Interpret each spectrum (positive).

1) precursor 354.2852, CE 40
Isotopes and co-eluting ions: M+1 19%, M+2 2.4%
'55.055': 31; '57.071': 60 = C4H9+; '59.050': 368 = C3H7O+; '87.045': 118 = C4H7O2+; '89.060': 28; '101.097': 28; '103.076': 1000 = C5H11O2+; '119.071': 38; '163.134': 36; '175.133': 44
Assignment: Likely formula C17H36O6 ([M+NH4]+, ion C17H40NO6+). Confidence 0.95. Elutes at 0.8 min.
Structure candidates for C17H36O6 [M+NH4]+, most likely first: CCCCOCCOCCOCOCCOCCOCCCC (38%); none of these (62%)

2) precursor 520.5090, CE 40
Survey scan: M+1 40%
'55.055': 212 = C4H7+; '57.035': 87 = C3H5O+; '57.071': 165 = C4H9+; '67.055': 270 = C5H7+; '69.071': 263 = C5H9+; '79.055': 365 = C6H7+; '81.071': 214 = C6H9+; '82.066': 146 = C5H8N+; '83.087': 174 = C6H11+; '86.097': 352; '89.061': 113; '93.071': 249 = C7H9+; '95.086': 211 = C7H11+; '97.102': 104 = C7H13+; '121.103': 106 = C9H13+; '125.000': 202; '131.175': 92; '133.087': 102; '184.073': 1000; '209.001': 89; '252.270': 125 = C17H34N+; '264.269': 783; '280.263': 405; '282.280': 98 = C18H36NO+; '301.804': 191; '315.151': 87; '502.499': 693; '520.510': 922 = C34H66NO2+ (precursor)
Assignment: [M+H-H2O]+ of Cer 18:1;O2/16:0, C34H67NO3 (rule-based lipid annotation). Elutes at 1.0 min.

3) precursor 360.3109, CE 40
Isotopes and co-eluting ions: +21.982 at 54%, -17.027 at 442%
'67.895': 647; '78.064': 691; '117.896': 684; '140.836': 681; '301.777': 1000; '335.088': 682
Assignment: Not annotated. Elutes at 0.8 min.

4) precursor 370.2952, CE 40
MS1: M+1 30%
'60.082': 143 = C3H10N+; '85.029': 1000 = C4H5O2+; '140.825': 57; '289.231': 51; '301.801': 83; '311.225': 55 = C18H31O4+; '370.295': 469 = C21H40NO4+ (precursor)
Assignment: CAR 14:1, C21H39NO4, [M+H]+; acylcarnitine by its class-specific fragments. Elutes at 0.8 min.

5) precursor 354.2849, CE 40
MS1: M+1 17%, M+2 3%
'55.055': 33; '57.071': 60 = C4H9+; '59.050': 402 = C3H7O+; '87.045': 131 = C4H7O2+; '89.061': 25; '101.097': 23; '103.076': 1000 = C5H11O2+; '119.071': 36; '163.134': 30; '175.133': 33
Assignment: Likely formula C17H36O6 ([M+NH4]+, ion C17H40NO6+). Confidence 0.95. Elutes at 1.0 min.
Structure candidates for C17H36O6 [M+NH4]+, most likely first: CCCCOCCOCCOCOCCOCCOCCCC (38%); none of these (62%)

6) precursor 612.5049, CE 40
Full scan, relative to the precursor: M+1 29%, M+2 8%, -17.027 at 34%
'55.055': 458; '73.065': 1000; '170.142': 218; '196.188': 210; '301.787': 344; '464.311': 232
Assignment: No confident match or formula. Elutes at 0.9 min.

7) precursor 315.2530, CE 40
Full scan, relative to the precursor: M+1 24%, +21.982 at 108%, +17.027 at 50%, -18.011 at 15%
'53.991': 164; '69.071': 373 = C5H9+; '81.071': 241 = C6H9+; '93.071': 240 = C7H9+; '95.086': 238 = C7H11+; '114.997': 152; '121.102': 588 = C9H13+; '131.108': 162; '139.113': 666 = C9H15O+; '185.117': 224; '203.129': 1000 = C10H19O4+; '225.766': 164; '259.191': 505 = C14H27O4+; '301.794': 338
Assignment: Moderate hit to Dibutyl sebacate, CCCCOC(=O)CCCCCCCCC(=O)OCCCC; C18H34O4 as [M+H]+. The formula is firmer than the structure. Elutes at 0.8 min.

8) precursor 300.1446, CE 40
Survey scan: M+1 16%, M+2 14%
'89.060': 25 = C4H9O2+; '90.100': 17; '93.058': 66 = C6H7N+•; '106.066': 375 = C7H8N+; '145.816': 18; '198.070': 18; '282.135': 35 = C14H20NO5+; '283.176': 27; '283.309': 22; '300.145': 1000 = C14H22NO6+ (precursor)
Assignment: Formula C14H21NO6 ([M+H]+), rings plus double bonds: 5. No structure assigned. Elutes at 0.9 min.

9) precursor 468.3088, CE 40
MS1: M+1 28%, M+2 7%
'60.082': 144 = C3H10N+; '86.097': 448 = C5H12N+; '89.061': 234 = C4H9O2+; '104.108': 1000 = C5H14NO+; '125.001': 283 = C2H6O4P+; '133.087': 128 = C6H13O3+; '184.074': 955 = C5H15NO4P+; '283.176': 268; '301.791': 197; '314.870': 82; '355.752': 90; '468.308': 414 = C22H47NO7P+ (precursor)
Assignment: lysophosphatidylcholine; LPC 14:0; C22H46NO7P; [M+H]+. The spectrum gives chain length, not branching or attachment site. Elutes at 1.0 min.

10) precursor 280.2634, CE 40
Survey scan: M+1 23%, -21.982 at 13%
'55.055': 179 = C4H7+; '56.050': 156 = C3H6N+; '67.055': 133 = C5H7+; '69.071': 100 = C5H9+; '70.067': 33; '79.055': 79 = C6H7+; '81.071': 163 = C6H9+; '83.087': 50 = C6H11+; '93.071': 47 = C7H9+; '95.086': 70 = C7H11+; '107.087': 30 = C8H11+; '113.060': 91; '121.162': 34; '132.886': 31; '188.836': 37; '250.255': 38 = C17H32N+; '262.255': 95 = C18H32N+; '280.264': 1000 = C18H34NO+ (precursor)
Assignment: The ion is C18H34NO+. Confidence 0.98. Elutes at 1.0 min.

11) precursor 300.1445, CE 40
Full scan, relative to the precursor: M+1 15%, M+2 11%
'80.042': 21; '89.061': 35 = C4H9O2+; '93.058': 80 = C6H7N+•; '106.066': 427 = C7H8N+; '242.096': 21; '282.134': 33; '300.145': 1000 = C14H22NO6+ (precursor)
Assignment: Ion C14H22NO6+; neutral C14H21NO6, RDBE 5; structure open. Elutes at 0.8 min.

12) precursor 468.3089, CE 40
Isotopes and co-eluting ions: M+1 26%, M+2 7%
'51.042': 38; '56.889': 39; '60.082': 95 = C3H10N+; '71.074': 48; '86.097': 344 = C5H12N+; '89.061': 144 = C4H9O2+; '104.108': 289 = C5H14NO+; '125.000': 167 = C2H6O4P+; '184.074': 1000 = C5H15NO4P+; '270.768': 42; '283.176': 100; '301.778': 82; '301.809': 60; '468.306': 117 = C22H47NO7P+ (precursor)
Assignment: lysophosphatidylcholine; LPC 14:0; C22H46NO7P; [M+H]+. Elutes at 0.9 min.

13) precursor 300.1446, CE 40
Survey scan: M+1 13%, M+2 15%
'61.046': 18; '93.058': 89 = C6H7N+•; '106.066': 432 = C7H8N+; '261.269': 23; '278.056': 22; '282.135': 37 = C14H20NO5+; '286.189': 21; '300.145': 1000 = C14H22NO6+ (precursor)
Assignment: Best formula C14H21NO6 as [M+H]+; not identified further. Elutes at 0.9 min.

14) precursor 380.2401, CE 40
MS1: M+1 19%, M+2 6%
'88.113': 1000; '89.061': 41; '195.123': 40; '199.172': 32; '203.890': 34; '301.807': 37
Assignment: Unknown. Elutes at 0.9 min.

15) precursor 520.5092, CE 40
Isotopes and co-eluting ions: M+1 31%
'55.055': 317 = C4H7+; '57.071': 123 = C4H9+; '67.055': 365 = C5H7+; '69.071': 281 = C5H9+; '79.055': 277 = C6H7+; '81.071': 288 = C6H9+; '82.066': 193 = C5H8N+; '83.087': 246 = C6H11+; '86.098': 140; '93.071': 247 = C7H9+; '95.086': 203 = C7H11+; '107.086': 128 = C8H11+; '109.103': 170 = C8H13+; '121.849': 88; '125.001': 86; '184.073': 739; '264.269': 762; '280.265': 405 = C18H34NO+; '301.781': 204; '388.786': 124; '502.499': 630; '520.512': 1000 = C34H66NO2+ (precursor)
Assignment: Level 3: Cer 18:1;O2/16:0 | C34H67NO3 | [M+H-H2O]+. Elutes at 0.9 min.

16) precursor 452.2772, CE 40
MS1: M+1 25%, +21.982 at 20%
'55.055': 173 = C4H7+; '55.060': 41; '57.034': 114 = C3H5O+; '57.071': 71 = C4H9+; '67.055': 83 = C5H7+; '69.071': 173 = C5H9+; '81.071': 88 = C6H9+; '83.087': 130 = C6H11+; '85.925': 40; '89.061': 149 = C4H9O2+; '93.070': 86 = C7H9+; '95.086': 107 = C7H11+; '97.102': 71 = C7H13+; '120.928': 39; '121.103': 36; '133.087': 65 = C6H13O3+; '239.148': 85; '301.778': 89; '301.813': 69; '311.258': 1000
Assignment: Fragments are those of a lysophosphatidylethanolamine. Mass fits LPE 16:1, C21H42NO7P, as [M+H]+. Elutes at 1.0 min.

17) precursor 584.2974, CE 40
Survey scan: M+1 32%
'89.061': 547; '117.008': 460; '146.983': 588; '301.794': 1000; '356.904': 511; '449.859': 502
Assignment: Unknown. Elutes at 1.0 min.

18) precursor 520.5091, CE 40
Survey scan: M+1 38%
'55.055': 251 = C4H7+; '57.071': 109 = C4H9+; '65.958': 66; '67.055': 182 = C5H7+; '69.071': 233 = C5H9+; '79.055': 189 = C6H7+; '81.071': 172 = C6H9+; '82.066': 107 = C5H8N+; '83.086': 132 = C6H11+; '86.097': 271; '91.030': 84; '93.071': 179 = C7H9+; '95.086': 193 = C7H11+; '97.102': 77 = C7H13+; '121.102': 110 = C9H13+; '125.001': 187; '184.074': 1000; '264.269': 550; '280.264': 327; '282.282': 97 = C18H36NO+; '301.776': 132; '301.812': 132; '502.498': 412; '520.510': 668 = C34H66NO2+ (precursor)
Assignment: Head-group and chain ions give ceramide: Cer 18:1;O2/16:0, C34H67NO3, [M+H-H2O]+. Double-bond positions are not determined. Elutes at 1.0 min.

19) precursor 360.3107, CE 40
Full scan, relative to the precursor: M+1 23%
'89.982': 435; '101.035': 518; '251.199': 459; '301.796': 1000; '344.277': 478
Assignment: No annotation. Elutes at 0.9 min.

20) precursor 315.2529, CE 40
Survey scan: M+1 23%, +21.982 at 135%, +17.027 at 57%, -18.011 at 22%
'55.055': 171 = C4H7+; '69.071': 387 = C5H9+; '79.055': 195 = C6H7+; '81.071': 507 = C6H9+; '83.050': 187 = C5H7O+; '83.957': 166; '93.071': 334 = C7H9+; '97.066': 166 = C6H9O+; '121.102': 644 = C9H13+; '139.112': 846 = C9H15O+; '157.123': 230 = C9H17O2+; '203.129': 1000 = C10H19O4+; '208.758': 155; '234.130': 164; '259.191': 551 = C14H27O4+; '301.787': 385
Assignment: Tentative: Dibutyl sebacate (C18H34O4, [M+H]+), CCCCOC(=O)CCCCCCCCC(=O)OCCCC, or a close isomer. Elutes at 0.9 min.

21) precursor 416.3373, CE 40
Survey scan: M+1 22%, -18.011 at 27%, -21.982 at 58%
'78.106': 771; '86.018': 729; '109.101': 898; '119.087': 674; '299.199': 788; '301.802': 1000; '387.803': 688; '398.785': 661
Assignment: No confident match or formula. Elutes at 1.0 min.

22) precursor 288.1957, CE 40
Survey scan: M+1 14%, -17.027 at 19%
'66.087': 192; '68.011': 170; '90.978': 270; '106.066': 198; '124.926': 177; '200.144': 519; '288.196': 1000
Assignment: Unknown. Elutes at 0.9 min.

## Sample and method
Organism: Homo sapiens; Rickettsia parkeri
Mass spectrometer: Thermo Q Exactive HF hybrid Orbitrap
Strain: A549
Time: 4 days
Treatment: Rickettsia parkeri infection
Material: A549 cells
Study: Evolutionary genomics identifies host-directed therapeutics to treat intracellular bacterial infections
